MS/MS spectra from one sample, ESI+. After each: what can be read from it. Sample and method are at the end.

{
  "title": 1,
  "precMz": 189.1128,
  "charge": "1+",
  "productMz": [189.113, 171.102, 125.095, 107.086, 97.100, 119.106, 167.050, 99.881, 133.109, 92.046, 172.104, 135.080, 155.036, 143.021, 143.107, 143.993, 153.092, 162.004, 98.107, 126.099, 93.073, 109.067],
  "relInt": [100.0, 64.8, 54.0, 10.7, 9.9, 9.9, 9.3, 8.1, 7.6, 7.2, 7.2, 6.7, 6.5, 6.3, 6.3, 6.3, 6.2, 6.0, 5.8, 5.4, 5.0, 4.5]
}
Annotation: Formula C9H16O4, ion [M+H]+. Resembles Azelaic acid (O=C(O)CCCCCCCC(=O)O) but not peak for peak; possibly an isomer. Belongs to Lipids and lipid-like molecules > Fatty Acyls. Observed at 190 s.
Peak assignments: 97.100 = C7H13+ loss of C2H4O4; 107.086 = C8H11+ loss of CH6O4; 125.095 = C8H13O+ loss of CH2O2 + H2O; 135.080 = C9H11O+ loss of 3 H2O; 143.107 = C8H15O2+ loss of CH2O2; 153.092 = C9H13O2+ loss of 2 H2O; 171.102 = C9H15O3+ loss of H2O; 189.113 = C9H17O4+ precursor

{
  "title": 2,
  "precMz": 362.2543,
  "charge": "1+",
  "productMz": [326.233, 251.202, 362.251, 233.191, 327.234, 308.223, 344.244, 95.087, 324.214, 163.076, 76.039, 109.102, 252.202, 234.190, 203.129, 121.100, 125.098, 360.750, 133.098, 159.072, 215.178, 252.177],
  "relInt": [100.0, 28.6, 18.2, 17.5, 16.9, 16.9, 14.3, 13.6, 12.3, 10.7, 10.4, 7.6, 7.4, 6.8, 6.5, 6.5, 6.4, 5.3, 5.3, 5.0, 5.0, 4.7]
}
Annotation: Ion C18H36NO6+, likely [M+H]+ of C18H35NO6; structure open. Likely class: Carboxylic acids and derivatives. Observed at 198 s.
Peak assignments: 76.039 = C2H6NO2+; 109.102 = C8H13+; 121.100 = C9H13+; 163.076 = C10H11O2+; 215.178 = C16H23+; 233.191 = C16H25O+; 251.202 = C16H27O2+; 308.223 = C18H30NO3+ loss of 3 H2O; 326.233 = C18H32NO4+ loss of 2 H2O; 344.244 = C18H34NO5+ loss of H2O; 362.251 = C18H36NO6+ precursor
Possible structures for C18H35NO6 [M+H]+ (probability): O=C(O)CNC(=O)CCCCCCCC(O)C(O)CCCCCCO (in silico): 0.17; other: 0.83

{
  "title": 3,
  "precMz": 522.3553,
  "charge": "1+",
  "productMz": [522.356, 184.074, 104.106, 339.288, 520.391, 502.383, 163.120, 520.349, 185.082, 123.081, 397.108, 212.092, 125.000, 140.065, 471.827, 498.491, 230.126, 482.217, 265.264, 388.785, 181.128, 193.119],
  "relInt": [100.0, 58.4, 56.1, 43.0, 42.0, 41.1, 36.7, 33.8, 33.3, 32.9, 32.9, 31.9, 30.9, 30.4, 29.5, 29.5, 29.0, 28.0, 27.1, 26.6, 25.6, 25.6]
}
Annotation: lysophosphatidylcholine; LPC 18:1; C26H52NO7P; [M+H]+. Double-bond position and branching are not determined. Observed at 375 s.
Peak assignments: 104.106 = C5H14NO+; 123.081 = C8H11O+; 125.000 = C2H6O4P+; 185.082 = C9H13O4+; 212.092 = C10H14NO4+; 339.288 = C21H39O3+; 522.356 = C26H53NO7P+ precursor

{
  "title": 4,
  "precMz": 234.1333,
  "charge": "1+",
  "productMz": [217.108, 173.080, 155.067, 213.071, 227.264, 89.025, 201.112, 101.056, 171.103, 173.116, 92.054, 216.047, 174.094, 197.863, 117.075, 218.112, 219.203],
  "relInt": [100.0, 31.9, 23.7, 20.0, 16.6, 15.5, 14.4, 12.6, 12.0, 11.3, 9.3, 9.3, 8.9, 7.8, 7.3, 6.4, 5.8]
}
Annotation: Ion formula C10H20NO5+; adduct and structure open. Observed at 178 s.
Peak assignments: 173.080 = C8H13O4+ loss of C2H7NO; 173.116 = C9H17O3+ loss of CH3NO2; 217.108 = C10H17O5+ loss of NH3

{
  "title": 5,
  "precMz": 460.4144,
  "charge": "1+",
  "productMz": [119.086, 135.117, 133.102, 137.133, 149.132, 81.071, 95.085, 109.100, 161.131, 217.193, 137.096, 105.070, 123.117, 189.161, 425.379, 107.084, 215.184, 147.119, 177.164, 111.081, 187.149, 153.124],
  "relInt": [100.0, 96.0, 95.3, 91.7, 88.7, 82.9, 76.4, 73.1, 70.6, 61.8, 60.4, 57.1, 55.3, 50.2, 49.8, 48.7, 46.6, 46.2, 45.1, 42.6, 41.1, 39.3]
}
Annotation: Ion C30H54NO2+, likely [M+NH4]+ of C30H50O2; structure open. Observed at 544 s.
Peak assignments: 81.071 = C6H9+; 95.085 = C7H11+; 105.070 = C8H9+; 109.100 = C8H13+; 111.081 = C7H11O+; 119.086 = C9H11+; 123.117 = C9H15+; 135.117 = C10H15+; 137.096 = C9H13O+; 137.133 = C10H17+; 149.132 = C11H17+; 161.131 = C12H17+; 177.164 = C13H21+; 187.149 = C14H19+; 425.379 = C30H49O+ loss of H2O + NH3
Possible structures for C30H50O2 [M+NH4]+ (probability): 3-epi-glochidiol, C=C(C)C1CCC2(C)CCC3(C)C(CCC4C5(C)C(O)CC(O)C(C)(C)C5CCC43C)C12: 0.04; Lup-20(29)-ene-2alpha,3beta-diol, C=C(C)C1CCC2(C)CCC3(C)C(CCC4C5(C)CC(O)C(O)C(C)(C)C5CCC43C)C12: 0.04; alpha-Onocerin, C=C1CCC2C(C)(C)C(O)CCC2(C)C1CCC1C(=C)CCC2C(C)(C)C(O)CCC12C: 0.03; 29-Hydroxyfriedelan-3-one, CC1C(=O)CCC2C1(C)CCC1C2(C)CCC2(C)C3CC(C)(CO)CCC3(C)CCC12C: 0.03; other: 0.86

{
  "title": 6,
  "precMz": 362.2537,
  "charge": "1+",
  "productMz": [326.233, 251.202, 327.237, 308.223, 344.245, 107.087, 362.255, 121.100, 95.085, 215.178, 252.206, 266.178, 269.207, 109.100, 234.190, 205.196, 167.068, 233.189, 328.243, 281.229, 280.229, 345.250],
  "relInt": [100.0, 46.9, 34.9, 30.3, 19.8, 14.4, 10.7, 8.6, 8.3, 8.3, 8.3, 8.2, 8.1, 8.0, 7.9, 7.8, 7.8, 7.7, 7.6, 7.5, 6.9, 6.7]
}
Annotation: Ion C18H36NO6+, likely [M+H]+ of C18H35NO6; structure open. Likely class: Carboxylic acids and derivatives. Observed at 200 s.
Peak assignments: 95.085 = C7H11+; 109.100 = C8H13+; 121.100 = C9H13+; 205.196 = C15H25+; 215.178 = C16H23+; 233.189 = C16H25O+; 251.202 = C16H27O2+; 280.229 = C17H30NO2+ loss of CH6O4; 308.223 = C18H30NO3+ loss of 3 H2O; 326.233 = C18H32NO4+ loss of 2 H2O; 344.245 = C18H34NO5+ loss of H2O; 362.255 = C18H36NO6+ precursor
Possible structures for C18H35NO6 [M+H]+ (probability): O=C(O)CNC(=O)CCCCCCCC(O)C(O)CCCCCCO (in silico): 0.17; other: 0.83

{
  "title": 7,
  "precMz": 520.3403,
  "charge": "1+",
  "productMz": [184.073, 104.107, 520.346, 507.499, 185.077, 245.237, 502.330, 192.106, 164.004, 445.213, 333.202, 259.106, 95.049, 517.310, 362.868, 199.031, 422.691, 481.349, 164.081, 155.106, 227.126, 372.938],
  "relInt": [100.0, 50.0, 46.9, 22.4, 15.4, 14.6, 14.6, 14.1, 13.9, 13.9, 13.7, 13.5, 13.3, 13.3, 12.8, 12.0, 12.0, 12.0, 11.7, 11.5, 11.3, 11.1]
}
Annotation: Lipid: LPC 18:2 (C26H50NO7P, [M+H]+). Double-bond position and branching are not determined. Observed at 352 s.
Peak assignments: 95.049 = C6H7O+; 104.107 = C5H14NO+; 155.106 = C9H15O2+; 184.073 = C5H15NO4P+; 227.126 = C12H19O4+; 502.330 = C26H49NO6P+ loss of H2O

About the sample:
Organism listed for the study: Homo sapiens
Instrument: maXis
Preparation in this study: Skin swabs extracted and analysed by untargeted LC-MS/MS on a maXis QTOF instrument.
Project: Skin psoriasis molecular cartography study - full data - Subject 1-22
